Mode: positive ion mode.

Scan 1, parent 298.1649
137.0959[0.12] <C9H13O+ loss of C6H11NO4>
175.1118[0.08] <C12H15O+ loss of C3H9NO4>
203.1071[0.09] <C13H15O2+ loss of C2H9NO3>
217.1225[0.18] <C14H17O2+ loss of CH7NO3>
221.1172[0.48] <C13H17O3+ loss of C2H7NO2>
235.1329[0.13] <C14H19O3+ loss of CH5NO2>
245.1174[0.13] <C15H17O3+ loss of 2 H2O + NH3>
263.1276[0.46] <C15H19O4+ loss of H2O + NH3>
280.1575[0.07]
281.1380[1.00] <C15H21O5+ loss of NH3>
Ion C15H24NO5+, likely [M+NH4]+ of C15H20O5; structure open. (p = 0.98). tR 4.8 min.

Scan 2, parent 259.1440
96.0807[0.08] <C6H10N+ loss of C9H9NO2>
124.0757[0.64] <C7H10NO+ loss of C8H9NO>
136.0756[0.12] <C8H10NO+ loss of C7H9NO>
151.0864[0.11] <C8H11N2O+ loss of C7H8O>
176.1072[0.05] <C11H14NO+ loss of C4H5NO>
179.0816[0.49] <C9H11N2O2+ loss of C6H8>
205.0970[0.07] <C11H13N2O2+ loss of C4H6>
218.0814[0.08]
231.1502[0.06] <C14H19N2O+ loss of CO>
259.1443[1.00] <C15H19N2O2+ precursor>
Ion formula C15H19N2O2+; adduct and structure open. (p = 0.99). tR 4.8 min.

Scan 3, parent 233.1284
96.0443[0.14] <C5H6NO+ loss of C8H11NO>
124.0757[0.21] <C7H10NO+ loss of C6H7NO>
138.0913[0.19] <C8H12NO+ loss of C5H5NO>
160.0757[0.07] <C10H10NO+ loss of C3H7NO>
160.1120[0.05] <C11H14N+ loss of C2H3NO2>
188.1069[1.00] <C12H14NO+ loss of CH3NO>
205.1343[0.04] <C12H17N2O+ loss of CO>
215.1192[0.05]
216.1019[0.25] <C13H14NO2+ loss of NH3>
233.1287[0.77] <C13H17N2O2+ precursor>
Ion formula C13H17N2O2+; adduct and structure open. (p = 1.00). tR 4.5 min.

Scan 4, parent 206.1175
85.0284[0.02] <C4H5O2+ loss of C8H11N>
91.0542[0.32] <C7H7+ loss of C5H9NO2>
129.0697[0.06] <C10H9+ loss of C2H7NO2>
143.0855[0.05] <C11H11+ loss of CH5NO2>
146.0963[0.13] <C10H12N+ loss of C2H4O2>
148.0756[0.02] <C9H10NO+ loss of C3H6O>
160.1117[0.07] <C11H14N+ loss of CH2O2>
161.0962[0.03] <C11H13O+ loss of CH3NO>
188.1069[0.37] <C12H14NO+ loss of H2O>
206.1174[1.00] <C12H16NO2+ precursor>
Ion formula C12H16NO2+; adduct and structure open. (p = 0.99). tR 4.6 min.

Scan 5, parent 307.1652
133.1011[0.23] <C10H13+ loss of C6H10N2O4>
138.0913[0.21] <C8H12NO+ loss of C8H11NO3>
247.1436[0.30] <C14H19N2O2+ loss of C2H4O2>
257.1295[0.20] <C15H17N2O2+ loss of CH6O2>
262.1436[0.51] <C15H20NO3+ loss of CH3NO>
266.1381[0.77] <C14H20NO4+ loss of C2H3N>
275.1391[0.89] <C15H19N2O3+ loss of CH4O>
289.1463[0.28]
290.1371[0.23]
307.1637[1.00] <C16H23N2O4+ precursor>
Ion formula C16H23N2O4+; adduct and structure open. (p = 0.98). tR 4.7 min.

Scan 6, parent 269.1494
133.0966[0.05] <C5H13N2O2+ loss of C8H8O2>
163.0866[0.42] <C9H11N2O+ loss of C4H10O3>
165.1023[0.85] <C9H13N2O+ loss of C4H8O3>
195.1129[0.90] <C10H15N2O2+ loss of C3H6O2>
205.0973[0.43] <C11H13N2O2+ loss of C2H8O2>
207.1129[0.32] <C11H15N2O2+ loss of C2H6O2>
219.1134[0.05] <C12H15N2O2+ loss of CH6O2>
227.1391[1.00] <C11H19N2O3+ loss of C2H2O>
237.1236[0.27] <C12H17N2O3+ loss of CH4O>
251.1409[0.13]
Ion C13H21N2O4+, likely [M+H]+ of C13H20N2O4; structure open. (p = 0.92). tR 4.8 min.

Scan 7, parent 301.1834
81.0701[0.26] <C6H9+>
83.0856[0.29] <C6H11+>
95.0855[0.71] <C7H11+>
105.0697[0.19] <C8H9+ loss of C8H20O3S>
109.1013[0.49] <C8H13+ loss of C8H16O3S>
119.0855[0.32] <C9H11+ loss of C7H18O3S>
123.1168[0.29] <C9H15+ loss of C7H14O3S>
175.1484[0.23] <C13H19+ loss of C3H10O3S>
213.1672[0.54] <C13H25S+ loss of C3H4O3>
301.1842[1.00] <C16H29O3S+ precursor>
Formula only (level 4): ion C16H29O3S+; adduct uncertain. tR 4.9 min.

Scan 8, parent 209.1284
84.9598[0.41]
107.0856[0.10] <C8H11+ loss of C3H6N2O2>
143.9971[0.08]
145.1013[0.07]
149.0709[0.16] <C8H9N2O+ loss of C3H8O>
149.0959[0.11] <C10H13O+ loss of CH4N2O>
163.1231[0.41] <C10H15N2+ loss of CH2O2>
191.1186[0.43] <C11H15N2O+ loss of H2O>
192.1015[0.08] <C11H14NO2+ loss of NH3>
209.1293[1.00] <C11H17N2O2+ precursor>
Ion formula C11H17N2O2+; adduct and structure open. (p = 0.96). tR 4.7 min.

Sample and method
Source given for the study: environmental samples
Instrument: Q Exactive
Material: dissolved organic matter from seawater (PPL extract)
Setting: oxycline
Method: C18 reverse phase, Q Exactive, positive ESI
Extract: solid phase extraction (PPL), methanol
Dataset: Lab ETNP 2017 and 2018
Tags: DOM, marine metabolomes
MassIVE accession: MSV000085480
